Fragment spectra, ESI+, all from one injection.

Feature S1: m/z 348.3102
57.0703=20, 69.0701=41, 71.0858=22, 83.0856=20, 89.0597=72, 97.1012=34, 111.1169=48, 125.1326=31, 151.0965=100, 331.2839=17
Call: C19H42NO4+; most likely C19H38O4 as [M+NH4]+. No structure assigned. (p = 0.94). Retention time: 5.9 min.

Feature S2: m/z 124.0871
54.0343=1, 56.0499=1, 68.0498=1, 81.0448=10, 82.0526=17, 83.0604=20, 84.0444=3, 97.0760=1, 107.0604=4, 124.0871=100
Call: The ion is C6H10N3+. (p = 1.00). Retention time: 7.4 min.

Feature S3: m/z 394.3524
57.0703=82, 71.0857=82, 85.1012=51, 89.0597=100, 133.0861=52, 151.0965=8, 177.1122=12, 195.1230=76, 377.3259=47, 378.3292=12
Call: Main product ions: 377.3259 C21H45O5+, 195.1230 C8H19O5+, 151.0965 C6H15O4+, 85.1012 C6H13+, 71.0857 C5H11+, 57.0703 C4H9+. C21H48NO5+; most likely C21H44O5 as [M+NH4]+. No structure assigned. Class: Organooxygen compounds. (p = 0.99). Retention time: 6.0 min.
Candidates for C21H44O5 [M+NH4]+, with the chance of each: 2-[2-[2-(2-tridecoxyethoxy)ethoxy]ethoxy]ethanol, CCCCCCCCCCCCCOCCOCCOCCOCCO: 0.30 | 2-[2-[2-[2-(11-methyldodecoxy)ethoxy]ethoxy]ethoxy]ethanol, CC(C)CCCCCCCCCCOCCOCCOCCOCCO: 0.05 | something else: 0.65

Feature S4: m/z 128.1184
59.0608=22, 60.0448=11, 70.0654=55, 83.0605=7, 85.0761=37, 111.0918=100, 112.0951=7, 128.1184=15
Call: The ion is C6H14N3+. (p = 1.00). Retention time: 7.2 min.
Candidates for C6H13N3 [M+H]+, with the chance of each: 2-(2-methyl-4,5-dihydroimidazol-1-yl)ethanamine, CC1=NCCN1CCN: 0.10 | something else: 0.90

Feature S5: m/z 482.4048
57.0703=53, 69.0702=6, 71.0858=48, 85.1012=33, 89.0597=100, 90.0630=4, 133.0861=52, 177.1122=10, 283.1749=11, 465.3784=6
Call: C25H56NO7+; most likely C25H52O7 as [M+NH4]+. No structure assigned. (p = 1.00). Retention time: 6.0 min.
Candidates for C25H52O7 [M+NH4]+, with the chance of each: CCCCCCCCCCCCCOCCOCCOCCOCCOCCOCCO: 0.30 | CC(C)CCCCCCCCCCOCCOCCOCCOCCOCCOCCO: 0.11 | something else: 0.59

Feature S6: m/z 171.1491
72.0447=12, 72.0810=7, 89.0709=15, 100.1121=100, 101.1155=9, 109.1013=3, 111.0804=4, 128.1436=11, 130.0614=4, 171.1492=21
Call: C9H19N2O+; most likely C9H18N2O as [M+H]+. No structure assigned. (p = 0.92). Retention time: 6.8 min.
Candidates for C9H18N2O [M+H]+, with the chance of each: 3-amino-N-cyclohexylpropanamide, NCCC(=O)NC1CCCCC1: 0.04 | 1-Cyclohexyl-3-ethylurea, CCNC(=O)NC1CCCCC1: 0.04 | 2-amino-N-cyclohexylpropanamide, CC(N)C(=O)NC1CCCCC1: 0.03 | something else: 0.89

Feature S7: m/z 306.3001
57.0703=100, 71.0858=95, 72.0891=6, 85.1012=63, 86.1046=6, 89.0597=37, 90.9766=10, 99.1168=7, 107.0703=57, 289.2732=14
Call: Fragment formulas: 289.2732 C17H37O3+, 107.0703 C4H11O3+, 99.1168 C7H15+, 85.1012 C6H13+, 71.0858 C5H11+, 57.0703 C4H9+. C17H40NO3+; most likely C17H36O3 as [M+NH4]+. No structure assigned. (p = 0.98). Retention time: 6.1 min.
Candidates for C17H36O3 [M+NH4]+, with the chance of each: 2-(2-tridecoxyethoxy)ethanol, CCCCCCCCCCCCCOCCOCCO: 0.16 | something else: 0.84

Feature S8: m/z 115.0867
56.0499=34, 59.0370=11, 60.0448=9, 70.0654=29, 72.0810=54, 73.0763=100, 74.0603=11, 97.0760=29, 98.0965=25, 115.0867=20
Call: Fragment formulas: 97.0760 C5H9N2+, 74.0603 C3H8NO+, 73.0763 C3H9N2+, 72.0810 C4H10N+, 70.0654 C4H8N+, 56.0499 C3H6N+. C5H11N2O+; most likely C5H10N2O as [M+H]+. No structure assigned. (p = 0.89). Retention time: 7.2 min.

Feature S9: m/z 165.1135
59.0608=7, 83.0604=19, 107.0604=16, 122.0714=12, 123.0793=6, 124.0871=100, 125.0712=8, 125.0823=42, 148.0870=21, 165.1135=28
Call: Fragments: 148.0870 C8H10N3+, 125.0823 C5H9N4+, 124.0871 C6H10N3+, 122.0714 C6H8N3+, 107.0604 C6H7N2+, 83.0604 C4H7N2+. The ion is C8H13N4+. (p = 1.00). Retention time: 7.1 min.

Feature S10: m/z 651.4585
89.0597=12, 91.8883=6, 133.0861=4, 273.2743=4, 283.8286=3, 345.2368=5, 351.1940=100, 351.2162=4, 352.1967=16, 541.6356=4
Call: Not annotated. Retention time: 6.0 min.

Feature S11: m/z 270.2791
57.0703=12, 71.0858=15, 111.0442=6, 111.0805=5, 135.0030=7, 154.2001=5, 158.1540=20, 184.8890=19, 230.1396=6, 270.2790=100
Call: C17H36NO+; most likely C17H35NO as [M+H]+. No structure assigned. (p = 0.90). Retention time: 6.7 min.
Candidates for C17H35NO [M+H]+, with the chance of each: N-octylnonanamide, CCCCCCCCNC(=O)CCCCCCCC: 0.14 | N,N-bis(2-ethylhexyl)formamide, CCCCC(CC)CN(C=O)CC(CC)CCCC: 0.12 | N,N-dioctylformamide, CCCCCCCCN(C=O)CCCCCCCC: 0.04 | 7-methyl-N-octyloctanamide, CCCCCCCCNC(=O)CCCCCC(C)C: 0.04 | something else: 0.66

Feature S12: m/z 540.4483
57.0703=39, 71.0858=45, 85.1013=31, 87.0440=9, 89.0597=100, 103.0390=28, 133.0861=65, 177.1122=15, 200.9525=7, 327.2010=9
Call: Peaks explained: 85.1013 C6H13+, 71.0858 C5H11+, 57.0703 C4H9+. C28H62NO8+; most likely C28H58O8 as [M+NH4]+. No structure assigned. (p = 0.99). Retention time: 6.2 min.
Candidates for C28H58O8 [M+NH4]+, with the chance of each: CCCCCCCCCCCCCCOCCOCCOCCOCCOCCOCCOCCO: 0.48 | something else: 0.52

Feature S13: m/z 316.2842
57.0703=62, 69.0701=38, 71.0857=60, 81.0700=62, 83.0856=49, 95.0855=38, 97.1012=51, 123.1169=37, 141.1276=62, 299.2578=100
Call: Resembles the [M+NH4]+ spectrum of Neodihydroprotolichesterinic acid (CC1C(=O)OC(CCCCCCCCCC(C)(C)C)C1C(=O)O, m/z 344.2795); the precursor differs by -CO. Likely C18H34O3, observed as [M+NH4]+. The formula is firmer than the structure. Retention time: 6.1 min.

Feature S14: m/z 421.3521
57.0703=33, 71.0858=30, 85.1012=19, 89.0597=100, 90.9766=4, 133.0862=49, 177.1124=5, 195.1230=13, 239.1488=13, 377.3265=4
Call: Peaks explained: 85.1012 C6H13+, 71.0858 C5H11+, 57.0703 C4H9+. C23H49O6+; most likely C23H48O6 as [M+H]+. No structure assigned. Class: Organooxygen compounds. (p = 0.99). Retention time: 6.2 min.
Candidates for C23H48O6 [M+H]+, with the chance of each: 2-[2-[2-[2-(2-tridecoxyethoxy)ethoxy]ethoxy]ethoxy]ethanol, CCCCCCCCCCCCCOCCOCCOCCOCCOCCO: 0.48 | something else: 0.52

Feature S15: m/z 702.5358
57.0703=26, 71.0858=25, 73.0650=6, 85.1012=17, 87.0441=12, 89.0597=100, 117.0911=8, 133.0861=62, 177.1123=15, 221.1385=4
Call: C35H76NO12+; most likely C35H72O12 as [M+NH4]+. No structure assigned. (p = 0.96). Retention time: 6.2 min.
Candidates for C35H72O12 [M+NH4]+, with the chance of each: CCCCCCCCCCCCCOCCOCCOCCOCCOCCOCCOCCOCCOCCOCCOCCO: 0.30 | CC(C)CCCCCCCCCCOCCOCCOCCOCCOCCOCCOCCOCCOCCOCCOCCO: 0.08 | something else: 0.62

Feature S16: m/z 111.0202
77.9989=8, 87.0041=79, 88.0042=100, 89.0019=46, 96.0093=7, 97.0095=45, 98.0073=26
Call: Not annotated. Retention time: 6.0 min.

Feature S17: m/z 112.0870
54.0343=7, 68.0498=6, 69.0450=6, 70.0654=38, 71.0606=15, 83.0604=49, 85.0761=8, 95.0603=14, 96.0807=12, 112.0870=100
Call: The ion is C5H10N3+. (p = 1.00). Retention time: 7.2 min.

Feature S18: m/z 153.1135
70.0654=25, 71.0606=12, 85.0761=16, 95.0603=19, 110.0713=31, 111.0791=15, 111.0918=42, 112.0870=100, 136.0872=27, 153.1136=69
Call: The ion is C7H13N4+. (p = 1.00). Retention time: 7.2 min.

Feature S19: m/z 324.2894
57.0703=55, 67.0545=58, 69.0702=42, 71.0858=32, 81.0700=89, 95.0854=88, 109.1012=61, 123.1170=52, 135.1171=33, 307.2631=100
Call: The ion is C20H38NO2+. (p = 1.00). Retention time: 5.9 min.

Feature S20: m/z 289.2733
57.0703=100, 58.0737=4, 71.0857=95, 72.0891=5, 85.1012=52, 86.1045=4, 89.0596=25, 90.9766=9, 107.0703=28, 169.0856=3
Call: Assigned ions: 71.0857 C5H11+, 57.0703 C4H9+. C17H37O3+; most likely C17H36O3 as [M+H]+. No structure assigned. Class: Organooxygen compounds. (p = 0.99). Retention time: 6.1 min.
Candidates for C17H36O3 [M+H]+, with the chance of each: 2-(2-tridecoxyethoxy)ethanol, CCCCCCCCCCCCCOCCOCCO: 0.27 | something else: 0.73

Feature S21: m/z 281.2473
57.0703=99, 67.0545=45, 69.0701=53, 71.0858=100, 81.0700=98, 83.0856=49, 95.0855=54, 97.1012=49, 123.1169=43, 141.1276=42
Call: Assigned ions: 97.1012 C7H13+, 95.0855 C7H11+, 81.0700 C6H9+, 71.0858 C5H11+, 69.0701 C5H9+, 57.0703 C4H9+. The ion is C18H33O2+. (p = 1.00). Retention time: 6.1 min.

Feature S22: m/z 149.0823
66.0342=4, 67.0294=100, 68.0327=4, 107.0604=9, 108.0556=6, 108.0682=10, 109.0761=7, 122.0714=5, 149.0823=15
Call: The ion is C7H9N4+. (p = 1.00). Retention time: 7.4 min.

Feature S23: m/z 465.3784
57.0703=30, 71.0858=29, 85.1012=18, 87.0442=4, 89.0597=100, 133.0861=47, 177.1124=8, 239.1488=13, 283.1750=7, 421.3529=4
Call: Fragments: 283.1750 C12H27O7+, 239.1488 C10H23O6+, 87.0442 C4H7O2+, 85.1012 C6H13+, 71.0858 C5H11+, 57.0703 C4H9+. C25H53O7+; most likely C25H52O7 as [M+H]+. No structure assigned. (p = 0.97). Retention time: 6.3 min.
Candidates for C25H52O7 [M+H]+, with the chance of each: CCCCCCCCCCCCCOCCOCCOCCOCCOCCOCCO: 0.30 | CC(C)CCCCCCCCCCOCCOCCOCCOCCOCCOCCO: 0.12 | something else: 0.58

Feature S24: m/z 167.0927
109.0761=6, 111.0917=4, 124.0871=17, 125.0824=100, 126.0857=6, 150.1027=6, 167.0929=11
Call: C7H11N4O+; most likely C7H10N4O as [M+H]+. No structure assigned. (p = 0.95). Retention time: 7.5 min.
Candidates for C7H10N4O [M+H]+, with the chance of each: CC(=O)Nc1nc(C)nc(C)n1 (in silico): 0.06 | CC(=O)Nc1nnc(C)c(C)n1 (in silico): 0.05 | N-[6-(methylamino)pyrimidin-4-yl]acetamide, CNc1cc(NC(C)=O)ncn1: 0.04 | something else: 0.85

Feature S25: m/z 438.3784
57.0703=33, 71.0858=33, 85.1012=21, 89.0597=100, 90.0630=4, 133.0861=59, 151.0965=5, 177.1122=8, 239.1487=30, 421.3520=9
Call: Assigned ions: 71.0858 C5H11+, 57.0703 C4H9+. C23H52NO6+; most likely C23H48O6 as [M+NH4]+. No structure assigned. (p = 0.99). Retention time: 6.2 min.
Candidates for C23H48O6 [M+NH4]+, with the chance of each: 2-[2-[2-[2-(2-tridecoxyethoxy)ethoxy]ethoxy]ethoxy]ethanol, CCCCCCCCCCCCCOCCOCCOCCOCCOCCO: 0.30 | something else: 0.70

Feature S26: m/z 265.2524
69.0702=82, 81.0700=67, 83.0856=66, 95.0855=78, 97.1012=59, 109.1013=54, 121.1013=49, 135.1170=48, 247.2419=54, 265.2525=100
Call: The ion is C18H33O+. Class: Fatty Acyls. (p = 1.00). Retention time: 5.9 min.

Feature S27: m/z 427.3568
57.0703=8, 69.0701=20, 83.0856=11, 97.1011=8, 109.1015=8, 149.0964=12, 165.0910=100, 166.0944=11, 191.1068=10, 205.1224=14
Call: Fragment formulas: 205.1224 C13H17O2+, 191.1068 C12H15O2+, 165.0910 C10H13O2+, 149.0964 C10H13O+, 83.0856 C6H11+, 69.0701 C5H9+. The ion is C29H47O2+. Class: Prenol lipids. (p = 0.99). Retention time: 6.8 min.

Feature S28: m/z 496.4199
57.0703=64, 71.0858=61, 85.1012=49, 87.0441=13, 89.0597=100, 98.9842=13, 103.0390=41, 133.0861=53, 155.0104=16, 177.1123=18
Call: C26H58NO7+; most likely C26H54O7 as [M+NH4]+. No structure assigned. (p = 0.98). Retention time: 6.2 min.
Candidates for C26H54O7 [M+NH4]+, with the chance of each: 3,6,9,12,15,18-Hexaoxadotriacontan-1-ol, CCCCCCCCCCCCCCOCCOCCOCCOCCOCCOCCO: 0.48 | something else: 0.52

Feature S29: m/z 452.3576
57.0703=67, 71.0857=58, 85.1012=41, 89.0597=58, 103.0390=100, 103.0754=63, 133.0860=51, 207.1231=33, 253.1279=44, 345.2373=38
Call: C23H50NO7+; most likely C23H46O7 as [M+NH4]+. No structure assigned. Class: Carboxylic acids and derivatives. (p = 0.97). Retention time: 6.0 min.
Candidates for C23H46O7 [M+NH4]+, with the chance of each: CCCCCCCCCCCCCOCCOCCOCCOCCOCC(=O)O: 0.30 | CCCCCCCCCCCCCOC(=O)COCCOCCOCCOCCO: 0.18 | something else: 0.52

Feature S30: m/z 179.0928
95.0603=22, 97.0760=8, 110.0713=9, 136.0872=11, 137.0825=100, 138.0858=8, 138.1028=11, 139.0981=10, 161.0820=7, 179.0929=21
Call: Fragments: 137.0825 C6H9N4+, 95.0603 C5H7N2+. The ion is C8H11N4O+. (p = 0.96). Retention time: 7.4 min.

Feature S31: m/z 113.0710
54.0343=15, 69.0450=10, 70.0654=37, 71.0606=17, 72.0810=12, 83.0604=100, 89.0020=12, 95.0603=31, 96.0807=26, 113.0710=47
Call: Main product ions: 95.0603 C5H7N2+, 83.0604 C4H7N2+, 71.0606 C3H7N2+, 70.0654 C4H8N+. C5H9N2O+; most likely C5H8N2O as [M+H]+. No structure assigned. (p = 0.76). Retention time: 7.0 min.

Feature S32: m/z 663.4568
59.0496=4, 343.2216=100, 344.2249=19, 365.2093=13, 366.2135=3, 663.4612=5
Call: No confident match or formula. Retention time: 6.1 min.

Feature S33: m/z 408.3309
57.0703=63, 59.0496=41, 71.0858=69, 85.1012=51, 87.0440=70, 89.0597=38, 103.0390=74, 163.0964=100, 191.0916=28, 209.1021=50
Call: Fragment formulas: 163.0964 C7H15O4+, 103.0390 C4H7O3+. C21H46NO6+; most likely C21H42O6 as [M+NH4]+. No structure assigned. (p = 0.99). Retention time: 6.2 min.
Candidates for C21H42O6 [M+NH4]+, with the chance of each: 2-[2-[2-(2-tridecoxyethoxy)ethoxy]ethoxy]acetic acid, CCCCCCCCCCCCCOCCOCCOCCOCC(=O)O: 0.30 | something else: 0.70

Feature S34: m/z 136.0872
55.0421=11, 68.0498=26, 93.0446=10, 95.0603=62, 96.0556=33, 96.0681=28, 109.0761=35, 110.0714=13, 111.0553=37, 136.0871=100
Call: The ion is C7H10N3+. (p = 0.94). Retention time: 7.1 min.

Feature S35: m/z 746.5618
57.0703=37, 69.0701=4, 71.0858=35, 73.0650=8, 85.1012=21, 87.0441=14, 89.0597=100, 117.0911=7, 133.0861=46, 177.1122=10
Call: C37H80NO13+; most likely C37H76O13 as [M+NH4]+. No structure assigned. (p = 0.98). Retention time: 6.0 min.
Candidates for C37H76O13 [M+NH4]+, with the chance of each: CCCCCCCCCCCCCOCCOCCOCCOCCOCCOCCOCCOCCOCCOCCOCCOCCO: 0.30 | CC(C)CCCCCCCCCCOCCOCCOCCOCCOCCOCCOCCOCCOCCOCCOCCOCCO: 0.06 | something else: 0.64

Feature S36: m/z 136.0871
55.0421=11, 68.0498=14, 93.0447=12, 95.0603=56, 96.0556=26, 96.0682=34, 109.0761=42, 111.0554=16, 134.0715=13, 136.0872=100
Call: Assigned ions: 109.0761 C6H9N2+, 96.0556 C4H6N3+, 95.0603 C5H7N2+, 93.0447 C5H5N2+, 68.0498 C4H6N+. The ion is C7H10N3+. (p = 0.94). Retention time: 7.5 min.

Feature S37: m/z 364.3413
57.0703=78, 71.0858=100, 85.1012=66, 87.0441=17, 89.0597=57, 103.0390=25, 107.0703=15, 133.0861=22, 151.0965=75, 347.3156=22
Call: C20H46NO4+; most likely C20H42O4 as [M+NH4]+. No structure assigned. (p = 0.99). Retention time: 6.2 min.
Candidates for C20H42O4 [M+NH4]+, with the chance of each: 2-[2-(2-tetradecoxyethoxy)ethoxy]ethanol, CCCCCCCCCCCCCCOCCOCCOCCO: 0.44 | something else: 0.56

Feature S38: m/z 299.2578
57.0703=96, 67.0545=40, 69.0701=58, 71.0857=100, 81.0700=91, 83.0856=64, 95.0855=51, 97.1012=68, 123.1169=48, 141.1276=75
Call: The ion is C18H35O3+. (p = 1.00). Retention time: 6.1 min.

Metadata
Species: Homo sapiens
Acquired on: Q Exactive
Clinical group: schizophrenia
Method: positive mode, Q Exactive
Material: stool
Project: Schizophrenia and aging study
